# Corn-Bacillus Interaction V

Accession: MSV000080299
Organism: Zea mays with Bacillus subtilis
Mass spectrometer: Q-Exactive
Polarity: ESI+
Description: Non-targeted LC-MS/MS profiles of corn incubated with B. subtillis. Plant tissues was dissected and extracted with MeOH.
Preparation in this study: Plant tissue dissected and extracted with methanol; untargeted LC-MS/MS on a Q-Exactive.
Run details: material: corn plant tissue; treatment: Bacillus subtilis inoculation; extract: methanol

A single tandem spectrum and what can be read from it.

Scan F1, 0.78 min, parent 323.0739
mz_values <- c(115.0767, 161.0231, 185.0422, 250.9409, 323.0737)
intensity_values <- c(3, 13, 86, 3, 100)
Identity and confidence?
C13H16NaO8+; most likely C13H16O8 as [M+Na]+. No structure assigned. Estimated probability 0.98.
Peak assignments: m/z 161.0231 C9H5O3+ (C4H11NaO5 lost) | m/z 185.0422 C6H10NaO5+ (C7H6O3 lost) | m/z 323.0737 C13H16NaO8+ (precursor)
